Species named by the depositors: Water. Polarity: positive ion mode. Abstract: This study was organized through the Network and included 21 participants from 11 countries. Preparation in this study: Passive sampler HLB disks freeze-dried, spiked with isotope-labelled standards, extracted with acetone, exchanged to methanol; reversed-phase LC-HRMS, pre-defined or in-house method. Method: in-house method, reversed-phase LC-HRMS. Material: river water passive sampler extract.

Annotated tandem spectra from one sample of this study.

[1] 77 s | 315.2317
69.071 9 C5H9+
81.071 25 C6H9+
93.070 42 C7H9+
107.086 16 C8H11+
109.101 16 C8H13+
123.044 7 C7H7O2+
123.117 11 C9H15+
135.117 59 C10H15+
136.120 5
181.122 17 C11H17O2+
193.122 88 C12H17O2+
194.126 10
207.137 9 C13H19O2+
217.122 5 C14H17O2+ (C7H14 lost)
221.154 15 C14H21O2+ (C7H10 lost)
231.138 8 C15H19O2+ (C6H12 lost)
233.154 18 C15H21O2+ (C6H10 lost)
235.169 21 C15H23O2+ (C6H8 lost)
247.169 7 C16H23O2+ (C5H8 lost)
259.169 39 C17H23O2+ (C4H8 lost)
260.172 6
315.231 100 C21H31O2+ (precursor)
What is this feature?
Likely formula C21H30O2 ([M+H]+, ion C21H31O2+). Confidence 0.95.
Chance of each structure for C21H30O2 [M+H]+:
delta9-Tetrahydrocannabinol, CCCCCc1cc(O)c2c(c1)OC(C)(C)C1CCC(C)=CC21 21%
Cannabidiol, C=C(C)C1CCC(C)=CC1c1c(O)cc(CCCCC)cc1O 19%
Isotetrahydrocannabinol, C=C(C)C1CCC2(C)CC1c1c(O)cc(CCCCC)cc1O2 4%
C=C(C)C1CCC=C(C)C1c1c(O)cc(CCCCC)cc1O 4%
CC=CC1CCC(C)=CC1c1c(O)cc(CCCCC)cc1O 4%
not listed 48%

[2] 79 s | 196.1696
55.055 24 C4H7+
67.055 16 C5H7+
69.071 100 C5H9+
81.070 21 C6H9+
83.086 35 C6H11+
84.960 20
93.070 15 C7H9+
111.117 15 C8H15+ (C4H7NO lost)
142.099 16
Best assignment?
Ion formula C12H22NO+; adduct and structure open. Confidence 1.00.

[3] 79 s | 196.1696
55.055 1 C4H7+
81.070 1 C6H9+
84.045 2 C4H6NO+
95.086 1 C7H11+
196.170 100 C12H22NO+ (precursor)
Which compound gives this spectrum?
Ion formula C12H22NO+; adduct and structure open. Confidence 1.00.

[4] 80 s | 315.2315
69.071 7 C5H9+
81.070 28 C6H9+
93.070 47 C7H9+
107.086 13 C8H11+
109.102 14 C8H13+
123.044 8 C7H7O2+
123.117 11 C9H15+
135.117 58 C10H15+
136.120 10
181.122 17 C11H17O2+
193.122 100 C12H17O2+
194.125 14
207.139 9 C13H19O2+
217.122 6 C14H17O2+ (C7H14 lost)
221.153 12 C14H21O2+ (C7H10 lost)
231.138 8 C15H19O2+ (C6H12 lost)
233.154 15 C15H21O2+ (C6H10 lost)
235.169 20 C15H23O2+ (C6H8 lost)
247.169 6 C16H23O2+ (C5H8 lost)
259.169 39 C17H23O2+ (C4H8 lost)
260.172 11
315.232 69 C21H31O2+ (precursor)
Identity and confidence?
Likely formula C21H30O2 ([M+H]+, ion C21H31O2+). Confidence 0.95.
Chance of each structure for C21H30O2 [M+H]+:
delta9-Tetrahydrocannabinol, CCCCCc1cc(O)c2c(c1)OC(C)(C)C1CCC(C)=CC21 21%
Cannabidiol, C=C(C)C1CCC(C)=CC1c1c(O)cc(CCCCC)cc1O 19%
Isotetrahydrocannabinol, C=C(C)C1CCC2(C)CC1c1c(O)cc(CCCCC)cc1O2 4%
C=C(C)C1CCC=C(C)C1c1c(O)cc(CCCCC)cc1O 4%
CC=CC1CCC(C)=CC1c1c(O)cc(CCCCC)cc1O 4%
not listed 48%

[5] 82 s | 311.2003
71.086 8 C5H11+
95.086 1
107.086 2
169.101 2
195.117 8 C15H15+
196.120 1
205.100 1
208.088 4
213.091 5 C14H13O2+ (C7H14 lost)
219.118 2
222.103 5
223.111 100 C16H15O+ (C5H12O lost)
224.115 16
237.127 7 C17H17O+ (C4H10O lost)
241.122 30 C16H17O2+ (C5H10 lost)
242.125 7
265.195 4 C20H25+ (CH2O2 lost)
269.153 3
293.189 44 C21H25O+ (H2O lost)
294.193 10
295.170 4
311.200 61 C21H27O2+ (precursor)
Identity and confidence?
[M+H]+ of C21H26O2: Cannabinol, CCCCCc1cc(O)c2c(c1)OC(C)(C)c1ccc(C)cc1-2, or an isomer much like it. Likely class: Benzopyrans. Confidence 0.99.
Chance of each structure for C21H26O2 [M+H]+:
Cannabinol, CCCCCc1cc(O)c2c(c1)OC(C)(C)c1ccc(C)cc1-2 37%
Cannabinodiol, C=C(C)c1ccc(C)cc1-c1c(O)cc(CCCCC)cc1O 5%
6,6,10-trimethyl-3-pentylbenzo[c]chromen-1-ol, CCCCCc1cc(O)c2c(c1)OC(C)(C)c1cccc(C)c1-2 4%
not listed 54%

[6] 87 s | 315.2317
69.070 9 C5H9+
81.071 28 C6H9+
93.070 55 C7H9+
107.086 20 C8H11+
109.101 19 C8H13+
123.044 7 C7H7O2+
123.117 11 C9H15+
135.117 69 C10H15+
136.121 8
181.122 15 C11H17O2+
193.122 97 C12H17O2+
194.125 11
207.138 15 C13H19O2+
217.122 7 C14H17O2+ (C7H14 lost)
221.153 17 C14H21O2+ (C7H10 lost)
231.138 17 C15H19O2+ (C6H12 lost)
233.154 17 C15H21O2+ (C6H10 lost)
235.169 20 C15H23O2+ (C6H8 lost)
247.169 8 C16H23O2+ (C5H8 lost)
259.169 44 C17H23O2+ (C4H8 lost)
260.172 10
315.231 100 C21H31O2+ (precursor)
What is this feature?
Likely formula C21H30O2 ([M+H]+, ion C21H31O2+). Confidence 0.95.
Chance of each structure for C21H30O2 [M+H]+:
delta9-Tetrahydrocannabinol, CCCCCc1cc(O)c2c(c1)OC(C)(C)C1CCC(C)=CC21 21%
Cannabidiol, C=C(C)C1CCC(C)=CC1c1c(O)cc(CCCCC)cc1O 19%
Isotetrahydrocannabinol, C=C(C)C1CCC2(C)CC1c1c(O)cc(CCCCC)cc1O2 4%
C=C(C)C1CCC=C(C)C1c1c(O)cc(CCCCC)cc1O 4%
CC=CC1CCC(C)=CC1c1c(O)cc(CCCCC)cc1O 4%
not listed 48%

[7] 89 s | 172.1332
55.055 5 C4H7+
59.050 8 C3H7O+
67.055 53 C5H7+
71.050 7 C4H7O+
72.045 6
74.061 12
81.070 6 C6H9+ (C3H9NO2 lost)
83.086 10 C6H11+ (C3H7NO2 lost)
85.065 5 C5H9O+ (C4H9NO lost)
88.953 5
89.071 9
95.086 6 C7H11+ (C2H7NO2 lost)
99.044 5 C5H7O2+ (C4H11N lost)
109.101 100 C8H13+ (CH5NO2 lost)
110.105 7
119.086 7 C9H11+ (2 H2O + NH3 lost)
128.951 5
137.097 6 C9H13O+ (H2O + NH3 lost)
148.018 5
148.977 11
155.106 13 C9H15O2+ (NH3 lost)
172.133 6 C9H18NO2+ (precursor)
Identity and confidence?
Ion formula C9H18NO2+; adduct and structure open. Confidence 1.00.

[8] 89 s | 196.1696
81.070 1 C6H9+
83.086 1 C6H11+
84.045 1 C4H6NO+
95.086 1 C7H11+
196.169 100 C12H22NO+ (precursor)
Which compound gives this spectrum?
Ion formula C12H22NO+; adduct and structure open. Confidence 1.00.

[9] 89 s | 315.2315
69.071 8 C5H9+
81.071 35 C6H9+
93.070 47 C7H9+
94.073 6
107.086 20 C8H11+
109.101 17 C8H13+
111.044 6 C6H7O2+
123.044 13 C7H7O2+
123.117 14 C9H15+
135.117 57 C10H15+
181.122 16 C11H17O2+
193.122 100 C12H17O2+
194.126 13
207.138 10 C13H19O2+
217.122 6 C14H17O2+ (C7H14 lost)
221.154 14 C14H21O2+ (C7H10 lost)
231.138 8 C15H19O2+ (C6H12 lost)
233.154 18 C15H21O2+ (C6H10 lost)
235.169 19 C15H23O2+ (C6H8 lost)
259.169 41 C17H23O2+ (C4H8 lost)
260.172 13
315.232 85 C21H31O2+ (precursor)
Identity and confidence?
Likely formula C21H30O2 ([M+H]+, ion C21H31O2+). Confidence 0.95.
Chance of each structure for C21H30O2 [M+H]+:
delta9-Tetrahydrocannabinol, CCCCCc1cc(O)c2c(c1)OC(C)(C)C1CCC(C)=CC21 21%
Cannabidiol, C=C(C)C1CCC(C)=CC1c1c(O)cc(CCCCC)cc1O 19%
Isotetrahydrocannabinol, C=C(C)C1CCC2(C)CC1c1c(O)cc(CCCCC)cc1O2 4%
C=C(C)C1CCC=C(C)C1c1c(O)cc(CCCCC)cc1O 4%
CC=CC1CCC(C)=CC1c1c(O)cc(CCCCC)cc1O 4%
not listed 48%

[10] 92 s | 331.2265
71.086 15 C5H11+
95.086 11 C7H11+
97.065 14 C6H9O+
98.985 19
107.086 58 C8H11+
109.101 76 C8H13+
123.117 15 C9H15+
135.044 25 C8H7O2+
151.112 23 C10H15O+
181.122 12 C11H17O2+
193.123 44 C12H17O2+
201.091 13 C13H13O2+
205.122 100 C13H17O2+
206.126 12
207.101 11 C12H15O3+
231.138 11 C15H19O2+
233.153 11 C15H21O2+ (C6H10O lost)
257.153 12 C17H21O2+ (C4H10O lost)
259.169 12 C17H23O2+ (C4H8O lost)
271.169 20 C18H23O2+ (C3H8O lost)
313.216 40 C21H29O2+ (H2O lost)
331.227 34 C21H31O3+ (precursor)
Annotation?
Ion formula C21H31O3+; adduct and structure open. Confidence 1.00.

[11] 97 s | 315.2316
69.071 9 C5H9+
81.070 33 C6H9+
93.070 49 C7H9+
107.086 16 C8H11+
109.102 16 C8H13+
123.044 9 C7H7O2+
123.117 14 C9H15+
135.117 63 C10H15+
136.120 7
181.122 19 C11H17O2+
193.122 90 C12H17O2+
194.125 11
207.138 13 C13H19O2+
221.152 14
231.138 12 C15H19O2+ (C6H12 lost)
233.153 19 C15H21O2+ (C6H10 lost)
235.169 24 C15H23O2+ (C6H8 lost)
247.168 9
259.169 47 C17H23O2+ (C4H8 lost)
260.172 7
273.185 6 C18H25O2+ (C3H6 lost)
315.231 100 C21H31O2+ (precursor)
Which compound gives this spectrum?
Likely formula C21H30O2 ([M+H]+, ion C21H31O2+). Confidence 0.95.
Chance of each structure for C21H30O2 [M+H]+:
delta9-Tetrahydrocannabinol, CCCCCc1cc(O)c2c(c1)OC(C)(C)C1CCC(C)=CC21 21%
Cannabidiol, C=C(C)C1CCC(C)=CC1c1c(O)cc(CCCCC)cc1O 19%
Isotetrahydrocannabinol, C=C(C)C1CCC2(C)CC1c1c(O)cc(CCCCC)cc1O2 4%
C=C(C)C1CCC=C(C)C1c1c(O)cc(CCCCC)cc1O 4%
CC=CC1CCC(C)=CC1c1c(O)cc(CCCCC)cc1O 4%
not listed 48%

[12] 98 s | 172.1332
59.050 7 C3H7O+
67.055 54 C5H7+
71.050 6 C4H7O+
72.045 6
74.061 14
81.070 6 C6H9+ (C3H9NO2 lost)
83.086 9 C6H11+ (C3H7NO2 lost)
89.072 11
95.086 5 C7H11+ (C2H7NO2 lost)
97.008 5
99.081 5 C6H11O+ (C3H7NO lost)
100.112 5
109.101 100 C8H13+ (CH5NO2 lost)
110.105 7
111.081 5 C7H11O+ (C2H7NO lost)
119.085 6 C9H11+ (2 H2O + NH3 lost)
130.967 5
137.096 8 C9H13O+ (H2O + NH3 lost)
148.019 8
148.977 17
155.106 12 C9H15O2+ (NH3 lost)
172.133 5 C9H18NO2+ (precursor)
Identity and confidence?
Likely formula C9H14O2 ([M+NH4]+, ion C9H18NO2+). Confidence 0.93.

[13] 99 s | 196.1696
55.055 1 C4H7+
67.055 1 C5H7+
81.071 1 C6H9+
84.045 1 C4H6NO+
95.086 1 C7H11+
196.170 100 C12H22NO+ (precursor)
What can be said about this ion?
Ion formula C12H22NO+; adduct and structure open. Confidence 1.00.
Chance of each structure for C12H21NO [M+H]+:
N-prop-2-ynylnonanamide, C#CCNC(=O)CCCCCCCC 7%
CCCCCC=CCC1CCC(=O)N1 (in silico) 5%
not listed 88%

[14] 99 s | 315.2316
69.071 11 C5H9+
81.070 29 C6H9+
93.070 53 C7H9+
94.074 5
107.086 19 C8H11+
109.101 16 C8H13+
123.044 10 C7H7O2+
123.117 10 C9H15+
135.117 58 C10H15+
136.120 8
181.122 16 C11H17O2+
193.122 100 C12H17O2+
194.126 16
207.138 11 C13H19O2+
221.153 16 C14H21O2+ (C7H10 lost)
231.137 10
233.154 18 C15H21O2+ (C6H10 lost)
235.169 24 C15H23O2+ (C6H8 lost)
247.168 10 C16H23O2+ (C5H8 lost)
259.169 43 C17H23O2+ (C4H8 lost)
260.171 12
315.231 87 C21H31O2+ (precursor)
What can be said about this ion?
Likely formula C21H30O2 ([M+H]+, ion C21H31O2+). Confidence 0.95.
Chance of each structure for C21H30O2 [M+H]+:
delta9-Tetrahydrocannabinol, CCCCCc1cc(O)c2c(c1)OC(C)(C)C1CCC(C)=CC21 21%
Cannabidiol, C=C(C)C1CCC(C)=CC1c1c(O)cc(CCCCC)cc1O 19%
Isotetrahydrocannabinol, C=C(C)C1CCC2(C)CC1c1c(O)cc(CCCCC)cc1O2 4%
C=C(C)C1CCC=C(C)C1c1c(O)cc(CCCCC)cc1O 4%
CC=CC1CCC(C)=CC1c1c(O)cc(CCCCC)cc1O 4%
not listed 48%

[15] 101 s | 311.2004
69.071 2
71.086 7 C5H11+
81.070 1
107.086 2
195.117 6 C15H15+
196.119 1
208.089 2
213.091 6 C14H13O2+ (C7H14 lost)
219.116 2
222.104 4
223.112 100 C16H15O+ (C5H12O lost)
224.115 13
237.128 6 C17H17O+ (C4H10O lost)
241.122 31 C16H17O2+ (C5H10 lost)
242.125 7
265.195 4
269.189 2
293.190 42 C21H25O+ (H2O lost)
294.193 8
295.169 7 C20H23O2+ (CH4 lost)
296.174 2
311.200 70 C21H27O2+ (precursor)
Best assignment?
[M+H]+ of C21H26O2: Cannabinol, CCCCCc1cc(O)c2c(c1)OC(C)(C)c1ccc(C)cc1-2, or an isomer much like it. Likely class: Benzopyrans. Confidence 0.99.
Chance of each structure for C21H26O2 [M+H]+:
Cannabinol, CCCCCc1cc(O)c2c(c1)OC(C)(C)c1ccc(C)cc1-2 37%
Cannabinodiol, C=C(C)c1ccc(C)cc1-c1c(O)cc(CCCCC)cc1O 5%
6,6,10-trimethyl-3-pentylbenzo[c]chromen-1-ol, CCCCCc1cc(O)c2c(c1)OC(C)(C)c1cccc(C)c1-2 4%
not listed 54%

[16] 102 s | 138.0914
55.055 4 C4H7+ (C4H5NO lost)
56.966 23
67.055 8 C5H7+ (C3H5NO lost)
69.046 10
79.055 4 C6H7+ (C2H5NO lost)
81.070 10 C6H9+ (C2H3NO lost)
84.081 4 C5H10N+ (C3H2O lost)
91.055 5 C7H7+ (CH5NO lost)
92.050 5 C6H6N+ (C2H6O lost)
93.070 16 C7H9+ (CH3NO lost)
95.086 13 C7H11+ (HNCO lost)
96.045 4 C5H6NO+ (C3H6 lost)
96.081 4
97.065 11 C6H9O+ (C2H3N lost)
109.053 72 C6H7NO+•
110.060 100 C6H8NO+ (C2H4 lost)
110.097 8 C7H12N+ (CO lost)
111.064 6
120.045 5
121.040 21
121.065 9 C8H9O+ (NH3 lost)
138.091 84 C8H12NO+ (precursor)
Which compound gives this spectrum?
Likely formula C8H11NO ([M+H]+, ion C8H12NO+). Confidence 0.92.
Chance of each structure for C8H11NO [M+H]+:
4-(ethylamino)phenol, CCNc1ccc(O)cc1 10%
not listed 90%

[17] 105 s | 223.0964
57.071 3
58.045 2
58.066 27
59.074 2
60.082 10
73.029 3
79.055 4
87.045 5 C4H7O2+
89.060 4
93.070 13 C7H9+
113.964 11
119.049 10 C8H7O+
121.065 10 C8H9O+
131.974 8
141.959 3
149.023 100 C8H5O3+ (C4H10O lost)
150.026 9
159.969 8
163.040 3
165.055 21 C9H9O3+ (C3H6O lost)
177.055 12 C10H9O3+ (C2H6O lost)
Best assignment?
Likely formula C12H14O4 ([M+H]+, ion C12H15O4+). Likely class: Benzene and substituted derivatives. Confidence 0.99.
Chance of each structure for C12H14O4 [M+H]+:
Diethyl phthalate, CCOC(=O)c1ccccc1C(=O)OCC 28%
not listed 72%

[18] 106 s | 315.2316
69.070 9 C5H9+
81.070 30 C6H9+
93.070 50 C7H9+
107.086 17 C8H11+
109.102 19 C8H13+
123.044 8 C7H7O2+
123.117 13 C9H15+
135.117 60 C10H15+
136.120 3
181.122 16 C11H17O2+
193.122 100 C12H17O2+
194.125 14
207.138 10 C13H19O2+
221.154 15 C14H21O2+ (C7H10 lost)
231.138 12 C15H19O2+ (C6H12 lost)
233.153 18 C15H21O2+ (C6H10 lost)
235.169 21 C15H23O2+ (C6H8 lost)
236.173 3
247.170 7 C16H23O2+ (C5H8 lost)
259.169 46 C17H23O2+ (C4H8 lost)
260.172 5
315.232 97 C21H31O2+ (precursor)
What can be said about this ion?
Likely formula C21H30O2 ([M+H]+, ion C21H31O2+). Confidence 0.95.
Chance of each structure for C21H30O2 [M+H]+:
delta9-Tetrahydrocannabinol, CCCCCc1cc(O)c2c(c1)OC(C)(C)C1CCC(C)=CC21 21%
Cannabidiol, C=C(C)C1CCC(C)=CC1c1c(O)cc(CCCCC)cc1O 19%
Isotetrahydrocannabinol, C=C(C)C1CCC2(C)CC1c1c(O)cc(CCCCC)cc1O2 4%
C=C(C)C1CCC=C(C)C1c1c(O)cc(CCCCC)cc1O 4%
CC=CC1CCC(C)=CC1c1c(O)cc(CCCCC)cc1O 4%
not listed 48%

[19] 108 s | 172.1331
55.055 7 C4H7+
67.055 54 C5H7+
71.050 5 C4H7O+
72.045 9
74.061 17
81.070 6 C6H9+ (C3H9NO2 lost)
83.086 9 C6H11+ (C3H7NO2 lost)
88.953 8
89.071 10
95.086 7 C7H11+ (C2H7NO2 lost)
97.008 6
99.081 7 C6H11O+ (C3H7NO lost)
109.101 100 C8H13+ (CH5NO2 lost)
110.105 7
111.081 6 C7H11O+ (C2H7NO lost)
119.086 7 C9H11+ (2 H2O + NH3 lost)
126.091 6
130.967 6
148.018 8
148.977 17
155.106 11 C9H15O2+ (NH3 lost)
172.133 7 C9H18NO2+ (precursor)
Annotation?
Ion formula C9H18NO2+; adduct and structure open. Confidence 1.00.

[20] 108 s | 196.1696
67.055 1 C5H7+
81.070 1 C6H9+
84.045 1 C4H6NO+
95.086 1 C7H11+
196.170 100 C12H22NO+ (precursor)
What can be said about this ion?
Ion formula C12H22NO+; adduct and structure open. Confidence 1.00.
Chance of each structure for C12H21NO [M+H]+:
N-prop-2-ynylnonanamide, C#CCNC(=O)CCCCCCCC 7%
CCCCCC=CCC1CCC(=O)N1 (in silico) 5%
not listed 88%
